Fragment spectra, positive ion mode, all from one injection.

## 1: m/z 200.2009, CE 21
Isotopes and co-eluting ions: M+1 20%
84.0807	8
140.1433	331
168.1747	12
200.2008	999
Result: The ion is C12H26NO+. Observed at 13.6 min.
Assigned peaks: 200.2008 precursor; 140.1433 C9H18N+

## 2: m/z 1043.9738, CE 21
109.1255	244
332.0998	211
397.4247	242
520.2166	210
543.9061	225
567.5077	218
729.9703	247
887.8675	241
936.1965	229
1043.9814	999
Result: Not annotated. Observed at 13.6 min.

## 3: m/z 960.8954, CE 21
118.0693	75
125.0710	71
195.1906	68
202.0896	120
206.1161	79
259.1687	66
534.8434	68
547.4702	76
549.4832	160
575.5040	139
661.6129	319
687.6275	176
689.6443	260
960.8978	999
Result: Level 3: TG 58:2 | C61H114O6 | [M+NH4]+. Observed at 13.6 min.
Assigned peaks: 960.8978 precursor; 689.6443 C45H85O4+; 687.6275 C45H83O4+; 661.6129 C43H81O4+; 575.5040 C37H67O4+; 259.1687 C17H23O2+

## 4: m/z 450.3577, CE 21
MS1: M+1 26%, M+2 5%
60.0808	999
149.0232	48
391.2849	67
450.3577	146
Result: The ion is C27H48NO4+. Observed at 13.6 min.
Assigned peaks: 450.3577 precursor; 391.2849 C24H39O4+; 149.0232 C8H5O3+; 60.0808 C3H10N+

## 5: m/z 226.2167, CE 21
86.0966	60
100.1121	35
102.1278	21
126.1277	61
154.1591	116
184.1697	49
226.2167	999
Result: Tentative composition C14H28NO+. Observed at 13.6 min.
Assigned peaks: 226.2167 precursor; 184.1697 C11H22NO+; 154.1591 C10H20N+; 126.1277 C8H16N+; 102.1278 C6H16N+; 100.1121 C6H14N+; 86.0966 C5H12N+

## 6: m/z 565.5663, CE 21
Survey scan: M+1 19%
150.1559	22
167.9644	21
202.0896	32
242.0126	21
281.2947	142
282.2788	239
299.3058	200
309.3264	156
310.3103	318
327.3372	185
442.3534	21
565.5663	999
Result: The ion is C36H73N2O2+. Observed at 13.6 min.
Assigned peaks: 565.5663 precursor; 327.3372 C20H43N2O+; 310.3103 C20H40NO+; 309.3264 C20H41N2+; 299.3058 C18H39N2O+; 282.2788 C18H36NO+; 281.2947 C18H37N2+

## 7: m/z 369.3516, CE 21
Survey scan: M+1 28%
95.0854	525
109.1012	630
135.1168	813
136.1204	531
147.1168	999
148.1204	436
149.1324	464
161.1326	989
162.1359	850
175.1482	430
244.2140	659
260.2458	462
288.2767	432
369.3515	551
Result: The ion is C27H45+. May be an in-source fragment. Observed at 13.7 min.
Assigned peaks: 369.3515 precursor; 175.1482 C13H19+; 161.1326 C12H17+; 149.1324 C11H17+; 147.1168 C11H15+; 135.1168 C10H15+; 109.1012 C8H13+; 95.0854 C7H11+

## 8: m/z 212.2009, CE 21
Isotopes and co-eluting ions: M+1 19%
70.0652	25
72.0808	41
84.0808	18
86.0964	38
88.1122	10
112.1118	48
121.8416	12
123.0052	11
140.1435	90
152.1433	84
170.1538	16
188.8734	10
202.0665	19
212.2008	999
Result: The ion is C13H26NO+. Observed at 13.7 min.
Assigned peaks: 212.2008 precursor; 170.1538 C10H20NO+; 152.1433 C10H18N+; 140.1435 C9H18N+; 112.1118 C7H14N+; 88.1122 C5H14N+; 86.0964 C5H12N+; 84.0808 C5H10N+; 72.0808 C4H10N+; 70.0652 C4H8N+

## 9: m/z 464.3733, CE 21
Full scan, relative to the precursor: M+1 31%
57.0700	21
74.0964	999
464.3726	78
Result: Tentative composition C28H50NO4+. Observed at 13.7 min.
Assigned peaks: 464.3726 precursor; 74.0964 C4H12N+

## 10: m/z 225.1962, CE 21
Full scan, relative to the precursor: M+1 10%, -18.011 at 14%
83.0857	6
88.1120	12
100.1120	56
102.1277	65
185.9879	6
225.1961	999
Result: C13H24N2O, seen as [M+H]+; assigned to Dicyclohexylurea, O=C(NC1CCCCC1)NC1CCCCC1. Observed at 13.7 min.
Assigned peaks: 225.1961 precursor; 102.1277 C6H16N+; 100.1120 C6H14N+; 88.1120 C5H14N+; 83.0857 C6H11+
Structure candidates for C13H24N2O [M+H]+, most likely first: Dicyclohexylurea, O=C(NC1CCCCC1)NC1CCCCC1: 0.92; other: 0.08

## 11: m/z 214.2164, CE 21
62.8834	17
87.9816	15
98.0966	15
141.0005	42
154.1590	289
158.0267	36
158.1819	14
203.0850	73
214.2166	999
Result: Likely formula C13H27NO ([M+H]+, ion C13H28NO+). Observed at 13.7 min.
Assigned peaks: 214.2166 precursor; 154.1590 C10H20N+; 98.0966 C6H12N+

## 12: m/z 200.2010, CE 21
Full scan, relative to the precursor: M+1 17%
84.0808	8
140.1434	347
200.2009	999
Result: The ion is C12H26NO+. Observed at 13.7 min.
Assigned peaks: 200.2009 precursor; 140.1434 C9H18N+

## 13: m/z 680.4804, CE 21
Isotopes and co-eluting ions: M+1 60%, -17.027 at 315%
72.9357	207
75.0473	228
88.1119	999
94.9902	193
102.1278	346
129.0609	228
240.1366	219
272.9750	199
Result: The ion is C42H67NO4P+. Another ion of the same compound would help confirm this. Observed at 13.7 min.
Assigned peaks: 240.1366 C9H23NO4P+; 94.9902 CH4O3P+

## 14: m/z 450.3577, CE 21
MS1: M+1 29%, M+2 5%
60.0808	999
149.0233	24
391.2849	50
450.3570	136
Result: The ion is C27H48NO4+. Observed at 13.8 min.
Assigned peaks: 450.3570 precursor; 391.2849 C24H39O4+; 60.0808 C3H10N+

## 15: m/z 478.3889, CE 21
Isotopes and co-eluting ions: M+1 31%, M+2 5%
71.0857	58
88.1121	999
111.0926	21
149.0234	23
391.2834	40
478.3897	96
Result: Tentative composition C29H52NO4+. Observed at 13.8 min.
Assigned peaks: 478.3897 precursor; 391.2834 C24H39O4+; 88.1121 C5H14N+; 71.0857 C5H11+

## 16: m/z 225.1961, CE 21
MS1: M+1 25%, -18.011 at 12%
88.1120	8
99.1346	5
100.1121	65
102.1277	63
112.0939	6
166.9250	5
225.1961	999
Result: C13H24N2O, seen as [M+H]+; assigned to Dicyclohexylurea, O=C(NC1CCCCC1)NC1CCCCC1. Observed at 13.8 min.
Assigned peaks: 225.1961 precursor; 102.1277 C6H16N+; 100.1121 C6H14N+; 88.1120 C5H14N+
Structure candidates for C13H24N2O [M+H]+, most likely first: Dicyclohexylurea, O=C(NC1CCCCC1)NC1CCCCC1: 0.92; other: 0.08

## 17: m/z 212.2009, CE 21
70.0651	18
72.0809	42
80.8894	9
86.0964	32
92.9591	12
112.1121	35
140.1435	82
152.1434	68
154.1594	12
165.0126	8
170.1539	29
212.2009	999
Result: The ion is C13H26NO+. Observed at 13.9 min.
Assigned peaks: 212.2009 precursor; 170.1539 C10H20NO+; 154.1594 C10H20N+; 152.1434 C10H18N+; 140.1435 C9H18N+; 112.1121 C7H14N+; 86.0964 C5H12N+; 72.0809 C4H10N+; 70.0651 C4H8N+

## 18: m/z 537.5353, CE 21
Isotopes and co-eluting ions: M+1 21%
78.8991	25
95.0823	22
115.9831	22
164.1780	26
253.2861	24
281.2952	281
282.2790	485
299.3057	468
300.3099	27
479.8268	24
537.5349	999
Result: Likely formula C34H68N2O2 ([M+H]+, ion C34H69N2O2+). Observed at 13.9 min.
Assigned peaks: 537.5349 precursor; 299.3057 C18H39N2O+; 282.2790 C18H36NO+; 281.2952 C18H37N2+
Structure candidates for C34H68N2O2 [M+H]+, most likely first: N-[2-(hexadecanoylamino)ethyl]hexadecanamide, CCCCCCCCCCCCCCCC(=O)NCCNC(=O)CCCCCCCCCCCCCCC: 0.57; other: 0.43

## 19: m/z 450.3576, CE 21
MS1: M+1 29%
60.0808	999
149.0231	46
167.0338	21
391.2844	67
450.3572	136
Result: The ion is C27H48NO4+. Observed at 13.9 min.
Assigned peaks: 450.3572 precursor; 391.2844 C24H39O4+; 149.0231 C8H5O3+; 60.0808 C3H10N+

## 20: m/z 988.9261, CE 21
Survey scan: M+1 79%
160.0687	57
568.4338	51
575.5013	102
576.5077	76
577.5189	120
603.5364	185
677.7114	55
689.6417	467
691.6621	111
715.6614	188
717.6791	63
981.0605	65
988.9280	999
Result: Lipid: TG 60:2 (C63H118O6, [M+NH4]+). Sum composition; the individual chains are not resolved. Observed at 14.0 min.
Assigned peaks: 988.9280 precursor; 715.6614 C47H87O4+; 577.5189 C37H69O4+

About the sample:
Organism: Homo sapiens; human cytomegalovirus
Instrument: Thermo Orbitrap Exploris 240
Preparation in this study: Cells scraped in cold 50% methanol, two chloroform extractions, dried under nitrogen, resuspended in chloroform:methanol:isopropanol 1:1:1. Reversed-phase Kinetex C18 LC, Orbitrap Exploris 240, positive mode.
Sample: material: cultured primary fibroblast cells; dose: 100 ug/mL; strain: primary human foreskin fibroblasts (HFF); treatment: HCMV infection with phosphonoacetic acid; time: 72 hours post infection; method: positive mode, reversed phase C18
Dataset: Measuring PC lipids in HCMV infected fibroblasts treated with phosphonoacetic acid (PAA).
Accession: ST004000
